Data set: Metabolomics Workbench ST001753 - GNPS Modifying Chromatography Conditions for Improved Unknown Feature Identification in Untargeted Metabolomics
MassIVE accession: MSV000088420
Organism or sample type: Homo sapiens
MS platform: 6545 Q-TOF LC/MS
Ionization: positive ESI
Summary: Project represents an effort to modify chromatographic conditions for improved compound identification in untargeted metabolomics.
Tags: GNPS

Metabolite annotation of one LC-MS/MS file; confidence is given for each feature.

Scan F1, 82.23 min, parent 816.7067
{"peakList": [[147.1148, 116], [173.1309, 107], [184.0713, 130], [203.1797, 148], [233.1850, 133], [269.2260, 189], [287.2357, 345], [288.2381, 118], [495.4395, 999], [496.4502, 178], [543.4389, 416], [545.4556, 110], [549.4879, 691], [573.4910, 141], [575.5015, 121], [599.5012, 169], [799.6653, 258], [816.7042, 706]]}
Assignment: The ion is C51H94NO6+. Likely class: Glycerolipids. Estimated probability 0.93.
Fragment ions: 203.1797 C15H23+ | 269.2260 C20H29+ | 287.2357 C20H31O+ | 495.4395 C31H59O4+ | 496.4502 C34H58NO+ | 543.4389 C35H59O4+ | 545.4556 C35H61O4+ | 549.4879 C35H65O4+ | 575.5015 C37H67O4+ | 599.5012 C39H67O4+ | 816.7042 precursor

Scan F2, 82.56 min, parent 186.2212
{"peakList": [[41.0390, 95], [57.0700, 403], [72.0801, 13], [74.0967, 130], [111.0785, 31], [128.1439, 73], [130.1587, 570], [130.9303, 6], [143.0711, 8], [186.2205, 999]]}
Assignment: The ion is C12H28N+. Estimated probability 1.00.
Fragment ions: 41.0390 C3H5+ (C9H23N lost) | 57.0700 C4H9+ (C8H19N lost) | 74.0967 C4H12N+ (C8H16 lost) | 128.1439 C8H18N+ (C4H10 lost) | 130.1587 C8H20N+ (C4H8 lost) | 186.2205 precursor

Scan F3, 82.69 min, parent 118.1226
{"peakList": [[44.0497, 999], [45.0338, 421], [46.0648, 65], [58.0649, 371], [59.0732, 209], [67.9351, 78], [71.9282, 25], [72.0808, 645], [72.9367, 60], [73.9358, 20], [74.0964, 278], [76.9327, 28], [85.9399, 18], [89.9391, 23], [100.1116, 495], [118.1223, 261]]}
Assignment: C6H15NO, seen as [M+H]+. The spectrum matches N,N-Diethylethanolamine, CCN(CC)CCO (MSI level 2). A positional isomer or stereoisomer could give the same spectrum. (Organonitrogen compounds).
Fragment ions: 44.0497 C2H6N+ (C4H10O lost) | 45.0338 C2H5O+ (C4H11N lost) | 46.0648 C2H8N+ (C4H8O lost) | 58.0649 C3H8N+ (C3H8O lost) | 72.0808 C4H10N+ (C2H6O lost) | 74.0964 C4H12N+ (C2H4O lost) | 100.1116 C6H14N+ (H2O lost) | 118.1223 precursor

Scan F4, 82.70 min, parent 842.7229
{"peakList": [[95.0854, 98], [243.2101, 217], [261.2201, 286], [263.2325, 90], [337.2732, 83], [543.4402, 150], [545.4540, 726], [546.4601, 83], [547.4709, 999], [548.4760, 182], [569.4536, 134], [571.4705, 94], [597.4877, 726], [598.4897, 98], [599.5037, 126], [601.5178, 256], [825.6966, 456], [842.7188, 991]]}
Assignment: Level 3: TG 50:5 | C53H92O6 | [M+NH4]+.
Fragment ions: 95.0854 C7H11+ | 243.2101 C18H27+ | 261.2201 C18H29O+ | 337.2732 C21H37O3+ | 543.4402 C35H59O4+ | 545.4540 C35H61O4+ | 547.4709 C35H63O4+ | 569.4536 C37H61O4+ | 571.4705 C37H63O4+ | 597.4877 C39H65O4+ | 599.5037 C39H67O4+ | 601.5178 C39H69O4+ | 825.6966 C53H93O6+ (NH3 lost) | 842.7188 precursor

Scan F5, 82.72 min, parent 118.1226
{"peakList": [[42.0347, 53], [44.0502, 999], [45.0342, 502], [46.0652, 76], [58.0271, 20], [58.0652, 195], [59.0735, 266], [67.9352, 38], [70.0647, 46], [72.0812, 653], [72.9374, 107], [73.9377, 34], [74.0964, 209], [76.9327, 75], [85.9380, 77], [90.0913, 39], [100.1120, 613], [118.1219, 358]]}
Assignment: C6H15NO, seen as [M+H]+. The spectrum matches N,N-Diethylethanolamine, C(C)N(CC)CCO (MSI level 2). Belongs to Organic nitrogen compounds > Organonitrogen compounds.
Fragment ions: 44.0502 C2H6N+ (C4H10O lost) | 45.0342 C2H5O+ (C4H11N lost) | 46.0652 C2H8N+ (C4H8O lost) | 58.0652 C3H8N+ (C3H8O lost) | 70.0647 C4H8N+ (C2H8O lost) | 72.0812 C4H10N+ (C2H6O lost) | 74.0964 C4H12N+ (C2H4O lost) | 100.1120 C6H14N+ (H2O lost) | 118.1219 precursor

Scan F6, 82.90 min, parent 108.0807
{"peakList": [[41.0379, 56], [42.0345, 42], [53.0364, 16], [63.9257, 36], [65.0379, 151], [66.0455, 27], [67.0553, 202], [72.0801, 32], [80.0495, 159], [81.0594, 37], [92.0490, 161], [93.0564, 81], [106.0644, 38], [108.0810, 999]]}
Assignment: Putatively 2,6-Dimethylpyridine (C7H9N, [M+H]+): Cc1cccc(C)n1. Class: Pyridines and derivatives.
Fragment ions: 41.0379 C3H5+ (C4H5N lost) | 42.0345 C2H4N+ (C5H6 lost) | 65.0379 C5H5+ (C2H5N lost) | 80.0495 C5H6N+ (C2H4 lost) | 92.0490 C6H6N+ (CH4 lost) | 93.0564 C6H7N+• | 108.0810 precursor

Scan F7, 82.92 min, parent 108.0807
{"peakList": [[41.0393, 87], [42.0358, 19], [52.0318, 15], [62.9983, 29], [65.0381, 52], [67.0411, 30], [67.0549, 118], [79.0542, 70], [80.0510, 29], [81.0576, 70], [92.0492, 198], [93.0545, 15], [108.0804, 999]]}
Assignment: The ion is C7H10N+. Likely class: Pyridines and derivatives. Estimated probability 1.00.
Fragment ions: 41.0393 C3H5+ (C4H5N lost) | 65.0381 C5H5+ (C2H5N lost) | 67.0549 C5H7+ (C2H3N lost) | 79.0542 C6H7+ (CH3N lost) | 92.0492 C6H6N+ (CH4 lost) | 108.0804 precursor

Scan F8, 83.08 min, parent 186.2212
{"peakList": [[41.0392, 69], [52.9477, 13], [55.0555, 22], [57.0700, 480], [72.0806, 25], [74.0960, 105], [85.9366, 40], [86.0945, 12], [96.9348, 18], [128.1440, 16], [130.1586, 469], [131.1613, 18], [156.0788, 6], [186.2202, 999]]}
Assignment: The ion is C12H28N+. Likely class: Organonitrogen compounds. Estimated probability 1.00.
Fragment ions: 41.0392 C3H5+ (C9H23N lost) | 57.0700 C4H9+ (C8H19N lost) | 72.0806 C4H10N+ (C8H18 lost) | 74.0960 C4H12N+ (C8H16 lost) | 130.1586 C8H20N+ (C4H8 lost) | 186.2202 precursor

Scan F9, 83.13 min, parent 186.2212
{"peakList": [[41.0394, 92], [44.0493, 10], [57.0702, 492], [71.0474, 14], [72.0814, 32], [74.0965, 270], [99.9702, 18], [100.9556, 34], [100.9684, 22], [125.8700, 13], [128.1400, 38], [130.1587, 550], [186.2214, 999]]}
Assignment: The ion is C12H28N+. Likely class: Organonitrogen compounds. Estimated probability 1.00.
Fragment ions: 41.0394 C3H5+ (C9H23N lost) | 57.0702 C4H9+ (C8H19N lost) | 72.0814 C4H10N+ (C8H18 lost) | 74.0965 C4H12N+ (C8H16 lost) | 130.1587 C8H20N+ (C4H8 lost) | 186.2214 precursor

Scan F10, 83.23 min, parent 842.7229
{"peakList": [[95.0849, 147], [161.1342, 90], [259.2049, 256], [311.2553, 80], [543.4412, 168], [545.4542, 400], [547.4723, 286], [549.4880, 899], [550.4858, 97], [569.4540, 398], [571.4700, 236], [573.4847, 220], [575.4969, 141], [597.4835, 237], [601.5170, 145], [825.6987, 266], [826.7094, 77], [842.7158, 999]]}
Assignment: Level 3: TG 50:5 | C53H92O6 | [M+NH4]+. Sum composition; the individual chains are not resolved.
Fragment ions: 95.0849 C7H11+ | 259.2049 C18H27O+ | 543.4412 C35H59O4+ | 545.4542 C35H61O4+ | 547.4723 C35H63O4+ | 549.4880 C35H65O4+ | 569.4540 C37H61O4+ | 571.4700 C37H63O4+ | 573.4847 C37H65O4+ | 597.4835 C39H65O4+ | 601.5170 C39H69O4+ | 825.6987 C53H93O6+ (NH3 lost) | 842.7158 precursor

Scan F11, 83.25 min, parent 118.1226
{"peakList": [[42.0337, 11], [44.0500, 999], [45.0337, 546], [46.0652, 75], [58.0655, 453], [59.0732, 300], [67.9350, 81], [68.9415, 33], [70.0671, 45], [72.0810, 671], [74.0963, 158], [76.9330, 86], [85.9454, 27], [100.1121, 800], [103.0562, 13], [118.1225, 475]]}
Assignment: [M+H]+ of N,N-Diethylethanolamine (C6H15NO); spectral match. CCN(CC)CCO. Compound class: Organic nitrogen compounds > Organonitrogen compounds.
Fragment ions: 44.0500 C2H6N+ (C4H10O lost) | 45.0337 C2H5O+ (C4H11N lost) | 46.0652 C2H8N+ (C4H8O lost) | 58.0655 C3H8N+ (C3H8O lost) | 72.0810 C4H10N+ (C2H6O lost) | 74.0963 C4H12N+ (C2H4O lost) | 100.1121 C6H14N+ (H2O lost) | 118.1225 precursor

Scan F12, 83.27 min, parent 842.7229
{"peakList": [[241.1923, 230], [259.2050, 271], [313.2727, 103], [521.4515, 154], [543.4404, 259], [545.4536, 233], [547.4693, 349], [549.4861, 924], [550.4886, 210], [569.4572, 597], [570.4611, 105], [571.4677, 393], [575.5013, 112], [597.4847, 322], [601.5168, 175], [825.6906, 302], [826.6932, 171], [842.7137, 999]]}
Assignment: [M+NH4]+ of TG 50:5, C53H92O6 (rule-based lipid annotation). Only the total of carbons and double bonds is known.
Fragment ions: 259.2050 C18H27O+ | 313.2727 C19H37O3+ | 543.4404 C35H59O4+ | 545.4536 C35H61O4+ | 547.4693 C35H63O4+ | 549.4861 C35H65O4+ | 569.4572 C37H61O4+ | 575.5013 C37H67O4+ | 597.4847 C39H65O4+ | 601.5168 C39H69O4+ | 826.6932 C52H92NO6+ (CH4 lost) | 842.7137 precursor

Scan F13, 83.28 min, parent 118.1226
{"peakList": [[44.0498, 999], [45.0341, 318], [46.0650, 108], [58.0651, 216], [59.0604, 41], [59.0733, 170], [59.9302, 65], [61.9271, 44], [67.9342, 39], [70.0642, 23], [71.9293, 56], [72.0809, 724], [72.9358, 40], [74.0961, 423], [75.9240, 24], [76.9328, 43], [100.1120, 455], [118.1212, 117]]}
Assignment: Neutral formula C6H15NO ([M+H]+); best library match N,N-Diethylethanolamine, SMILES CCN(CC)CCO. No standard was run, so an isomer is possible. Compound class: Organic nitrogen compounds / Organonitrogen compounds.
Fragment ions: 44.0498 C2H6N+ (C4H10O lost) | 45.0341 C2H5O+ (C4H11N lost) | 46.0650 C2H8N+ (C4H8O lost) | 58.0651 C3H8N+ (C3H8O lost) | 70.0642 C4H8N+ (C2H8O lost) | 72.0809 C4H10N+ (C2H6O lost) | 74.0961 C4H12N+ (C2H4O lost) | 100.1120 C6H14N+ (H2O lost) | 118.1212 precursor

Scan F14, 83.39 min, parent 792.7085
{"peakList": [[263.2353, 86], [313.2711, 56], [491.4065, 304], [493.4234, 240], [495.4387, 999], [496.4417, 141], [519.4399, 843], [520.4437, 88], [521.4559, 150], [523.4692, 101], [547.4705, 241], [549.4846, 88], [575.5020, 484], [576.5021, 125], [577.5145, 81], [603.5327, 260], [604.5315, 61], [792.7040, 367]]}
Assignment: Lipid: TG 46:2 (C49H90O6, [M+NH4]+).
Fragment ions: 263.2353 C18H31O+ | 491.4065 C31H55O4+ | 493.4234 C31H57O4+ | 495.4387 C31H59O4+ | 519.4399 C33H59O4+ | 521.4559 C33H61O4+ | 523.4692 C33H63O4+ | 547.4705 C35H63O4+ | 549.4846 C35H65O4+ | 575.5020 C37H67O4+ | 603.5327 C39H71O4+ (C10H23NO2 lost) | 604.5315 C38H70NO4+ (C11H24O2 lost) | 792.7040 precursor

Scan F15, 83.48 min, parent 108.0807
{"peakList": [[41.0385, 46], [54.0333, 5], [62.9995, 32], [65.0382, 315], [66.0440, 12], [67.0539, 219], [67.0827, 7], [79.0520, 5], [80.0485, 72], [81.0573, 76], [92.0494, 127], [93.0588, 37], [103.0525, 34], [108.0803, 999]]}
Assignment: Level 2: 2,6-Dimethylpyridine | C7H9N | [M+H]+ | Cc1cccc(C)n1.
Fragment ions: 41.0385 C3H5+ (C4H5N lost) | 65.0382 C5H5+ (C2H5N lost) | 67.0539 C5H7+ (C2H3N lost) | 80.0485 C5H6N+ (C2H4 lost) | 92.0494 C6H6N+ (CH4 lost) | 108.0803 precursor

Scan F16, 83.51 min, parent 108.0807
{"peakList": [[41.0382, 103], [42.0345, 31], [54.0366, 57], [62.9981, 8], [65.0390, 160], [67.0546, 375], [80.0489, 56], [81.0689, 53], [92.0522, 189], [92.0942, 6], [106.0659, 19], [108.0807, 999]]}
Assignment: The ion is C7H10N+. Likely class: Pyridines and derivatives. Estimated probability 1.00.
Fragment ions: 41.0382 C3H5+ (C4H5N lost) | 42.0345 C2H4N+ (C5H6 lost) | 65.0390 C5H5+ (C2H5N lost) | 67.0546 C5H7+ (C2H3N lost) | 80.0489 C5H6N+ (C2H4 lost) | 81.0689 C6H9+ (HCN lost) | 108.0807 precursor

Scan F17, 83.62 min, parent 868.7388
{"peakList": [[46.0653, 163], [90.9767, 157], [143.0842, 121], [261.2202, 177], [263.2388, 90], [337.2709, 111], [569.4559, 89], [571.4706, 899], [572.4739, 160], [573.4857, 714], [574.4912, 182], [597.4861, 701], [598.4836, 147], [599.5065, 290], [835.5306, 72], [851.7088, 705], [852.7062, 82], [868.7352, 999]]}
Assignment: The ion is C55H98NO6+. Estimated probability 1.00.
Fragment ions: 261.2202 C18H29O+ | 569.4559 C37H61O4+ | 571.4706 C37H63O4+ | 573.4857 C37H65O4+ | 597.4861 C39H65O4+ | 598.4836 C38H64NO4+ | 851.7088 C55H95O6+ (NH3 lost) | 852.7062 C54H94NO6+ (CH4 lost) | 868.7352 precursor

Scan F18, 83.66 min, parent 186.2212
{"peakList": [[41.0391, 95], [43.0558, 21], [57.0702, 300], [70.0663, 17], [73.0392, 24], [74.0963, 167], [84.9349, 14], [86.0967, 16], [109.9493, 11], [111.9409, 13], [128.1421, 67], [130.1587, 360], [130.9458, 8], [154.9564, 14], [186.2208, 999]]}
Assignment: The ion is C12H28N+. Likely class: Organonitrogen compounds. Estimated probability 1.00.
Fragment ions: 41.0391 C3H5+ (C9H23N lost) | 57.0702 C4H9+ (C8H19N lost) | 74.0963 C4H12N+ (C8H16 lost) | 86.0967 C5H12N+ (C7H16 lost) | 128.1421 C8H18N+ (C4H10 lost) | 130.1587 C8H20N+ (C4H8 lost) | 186.2208 precursor

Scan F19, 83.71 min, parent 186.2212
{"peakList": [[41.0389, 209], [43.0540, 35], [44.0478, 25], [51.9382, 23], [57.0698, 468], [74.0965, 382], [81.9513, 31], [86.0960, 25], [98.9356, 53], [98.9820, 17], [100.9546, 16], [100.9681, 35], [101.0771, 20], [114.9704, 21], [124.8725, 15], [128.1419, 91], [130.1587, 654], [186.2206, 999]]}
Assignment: The ion is C12H28N+. Likely class: Organonitrogen compounds. Estimated probability 1.00.
Fragment ions: 41.0389 C3H5+ (C9H23N lost) | 43.0540 C3H7+ (C9H21N lost) | 57.0698 C4H9+ (C8H19N lost) | 74.0965 C4H12N+ (C8H16 lost) | 130.1587 C8H20N+ (C4H8 lost) | 186.2206 precursor

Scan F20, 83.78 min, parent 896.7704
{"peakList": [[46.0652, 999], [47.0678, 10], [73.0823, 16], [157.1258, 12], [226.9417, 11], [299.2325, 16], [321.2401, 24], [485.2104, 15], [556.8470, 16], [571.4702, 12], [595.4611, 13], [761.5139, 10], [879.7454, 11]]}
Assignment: The ion is C57H102NO6+. Estimated probability 0.97.

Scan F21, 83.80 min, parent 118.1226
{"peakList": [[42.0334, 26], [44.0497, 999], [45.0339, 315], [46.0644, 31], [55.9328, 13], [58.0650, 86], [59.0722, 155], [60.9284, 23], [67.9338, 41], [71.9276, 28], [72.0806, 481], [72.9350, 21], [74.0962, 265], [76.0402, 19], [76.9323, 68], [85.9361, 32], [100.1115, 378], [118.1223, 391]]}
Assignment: N,N-Diethylethanolamine, C6H15NO, [M+H]+, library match (level 2). SMILES CCN(CC)CCO. (Organonitrogen compounds).
Fragment ions: 44.0497 C2H6N+ (C4H10O lost) | 45.0339 C2H5O+ (C4H11N lost) | 46.0644 C2H8N+ (C4H8O lost) | 58.0650 C3H8N+ (C3H8O lost) | 72.0806 C4H10N+ (C2H6O lost) | 74.0962 C4H12N+ (C2H4O lost) | 100.1115 C6H14N+ (H2O lost) | 118.1223 precursor

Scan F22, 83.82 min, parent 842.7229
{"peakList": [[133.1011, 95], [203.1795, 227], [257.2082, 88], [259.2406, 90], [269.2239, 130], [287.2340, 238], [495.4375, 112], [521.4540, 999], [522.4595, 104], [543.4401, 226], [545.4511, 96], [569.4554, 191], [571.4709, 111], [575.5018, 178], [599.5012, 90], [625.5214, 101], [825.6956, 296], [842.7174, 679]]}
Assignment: triacylglycerol; TG 50:5; C53H92O6; [M+NH4]+. Only the total of carbons and double bonds is known.
Fragment ions: 133.1011 C10H13+ | 203.1795 C15H23+ | 259.2406 C19H31+ | 495.4375 C31H59O4+ | 521.4540 C33H61O4+ | 543.4401 C35H59O4+ | 569.4554 C37H61O4+ | 571.4709 C37H63O4+ | 575.5018 C37H67O4+ | 599.5012 C39H67O4+ | 825.6956 C53H93O6+ (NH3 lost) | 842.7174 precursor

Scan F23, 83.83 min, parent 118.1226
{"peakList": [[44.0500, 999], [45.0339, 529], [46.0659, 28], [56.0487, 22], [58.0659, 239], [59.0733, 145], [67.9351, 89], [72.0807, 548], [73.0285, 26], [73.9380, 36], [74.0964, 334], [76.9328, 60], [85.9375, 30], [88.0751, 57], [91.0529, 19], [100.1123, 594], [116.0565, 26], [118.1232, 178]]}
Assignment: Level 2: N,N-Diethylethanolamine | C6H15NO | [M+H]+ | CCN(CC)CCO.
Fragment ions: 44.0500 C2H6N+ (C4H10O lost) | 45.0339 C2H5O+ (C4H11N lost) | 46.0659 C2H8N+ (C4H8O lost) | 56.0487 C3H6N+ (C3H10O lost) | 58.0659 C3H8N+ (C3H8O lost) | 72.0807 C4H10N+ (C2H6O lost) | 74.0964 C4H12N+ (C2H4O lost) | 100.1123 C6H14N+ (H2O lost) | 118.1232 precursor

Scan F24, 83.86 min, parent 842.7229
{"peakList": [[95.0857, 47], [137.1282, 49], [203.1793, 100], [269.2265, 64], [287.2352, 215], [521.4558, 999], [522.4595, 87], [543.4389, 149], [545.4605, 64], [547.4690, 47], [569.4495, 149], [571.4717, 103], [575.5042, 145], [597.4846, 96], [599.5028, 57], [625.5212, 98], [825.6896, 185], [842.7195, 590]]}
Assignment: C53H96NO6+; most likely C53H92O6 as [M+NH4]+. No structure assigned. Likely class: Glycerolipids. Estimated probability 0.96.
Fragment ions: 95.0857 C7H11+ | 203.1793 C15H23+ | 269.2265 C20H29+ | 287.2352 C20H31O+ | 521.4558 C33H61O4+ | 543.4389 C35H59O4+ | 547.4690 C35H63O4+ | 571.4717 C37H63O4+ | 575.5042 C37H67O4+ | 597.4846 C39H65O4+ | 599.5028 C39H67O4+ | 842.7195 precursor

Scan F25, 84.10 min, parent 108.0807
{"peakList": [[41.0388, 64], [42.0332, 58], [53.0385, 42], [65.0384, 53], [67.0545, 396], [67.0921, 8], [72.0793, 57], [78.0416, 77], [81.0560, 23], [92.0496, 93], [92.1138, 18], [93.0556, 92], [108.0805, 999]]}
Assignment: The ion is C7H10N+. Likely class: Pyridines and derivatives. Estimated probability 1.00.
Fragment ions: 41.0388 C3H5+ (C4H5N lost) | 42.0332 C2H4N+ (C5H6 lost) | 53.0385 C4H5+ (C3H5N lost) | 65.0384 C5H5+ (C2H5N lost) | 67.0545 C5H7+ (C2H3N lost) | 92.0496 C6H6N+ (CH4 lost) | 108.0805 precursor

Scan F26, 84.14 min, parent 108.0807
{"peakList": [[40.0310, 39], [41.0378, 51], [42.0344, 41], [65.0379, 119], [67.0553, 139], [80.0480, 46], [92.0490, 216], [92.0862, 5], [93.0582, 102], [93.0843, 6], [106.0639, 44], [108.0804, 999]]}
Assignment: [M+H]+, C7H9N, c1(C)cccc(C)n1, 2,6-Dimethylpyridine [level 2] Stereochemistry is not determined. Class: Pyridines and derivatives.
Fragment ions: 41.0378 C3H5+ (C4H5N lost) | 42.0344 C2H4N+ (C5H6 lost) | 65.0379 C5H5+ (C2H5N lost) | 92.0490 C6H6N+ (CH4 lost) | 108.0804 precursor

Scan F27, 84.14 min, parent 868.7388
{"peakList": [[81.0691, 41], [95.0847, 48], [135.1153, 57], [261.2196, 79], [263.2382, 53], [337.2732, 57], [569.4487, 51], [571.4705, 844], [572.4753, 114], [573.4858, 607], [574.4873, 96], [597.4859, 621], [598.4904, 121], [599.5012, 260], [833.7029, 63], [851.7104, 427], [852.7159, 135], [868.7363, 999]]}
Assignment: Level 3: TG 52:6 | C55H94O6 | [M+NH4]+. Sum composition; the individual chains are not resolved.
Fragment ions: 81.0691 C6H9+ | 95.0847 C7H11+ | 261.2196 C18H29O+ | 337.2732 C21H37O3+ | 571.4705 C37H63O4+ | 573.4858 C37H65O4+ | 597.4859 C39H65O4+ | 599.5012 C39H67O4+ | 833.7029 C55H93O5+ (H2O + NH3 lost) | 851.7104 C55H95O6+ (NH3 lost) | 868.7363 precursor

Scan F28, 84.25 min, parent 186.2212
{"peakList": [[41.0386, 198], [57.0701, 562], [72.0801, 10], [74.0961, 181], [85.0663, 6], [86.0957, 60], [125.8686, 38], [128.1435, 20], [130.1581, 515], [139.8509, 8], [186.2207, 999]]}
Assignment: Putatively Tributylamine (C12H27N, [M+H]+): CCCCN(CCCC)CCCC.
Fragment ions: 57.0701 C4H9+ (C8H19N lost) | 72.0801 C4H10N+ (C8H18 lost) | 74.0961 C4H12N+ (C8H16 lost) | 86.0957 C5H12N+ (C7H16 lost) | 128.1435 C8H18N+ (C4H10 lost) | 130.1581 C8H20N+ (C4H8 lost) | 186.2207 precursor

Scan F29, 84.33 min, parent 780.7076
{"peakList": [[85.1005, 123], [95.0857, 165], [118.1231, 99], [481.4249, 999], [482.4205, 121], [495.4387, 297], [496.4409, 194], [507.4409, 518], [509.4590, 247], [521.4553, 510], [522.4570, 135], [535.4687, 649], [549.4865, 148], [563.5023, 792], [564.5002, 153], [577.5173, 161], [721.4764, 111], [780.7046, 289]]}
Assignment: Level 3: TG 45:1 | C48H90O6 | [M+NH4]+.
Fragment ions: 85.1005 C6H13+ | 95.0857 C7H11+ | 118.1231 C6H16NO+ | 481.4249 C30H57O4+ | 482.4205 C29H56NO4+ | 495.4387 C31H59O4+ | 507.4409 C32H59O4+ | 521.4553 C33H61O4+ | 535.4687 C34H63O4+ | 549.4865 C35H65O4+ | 563.5023 C36H67O4+ | 577.5173 C37H69O4+ | 780.7046 precursor
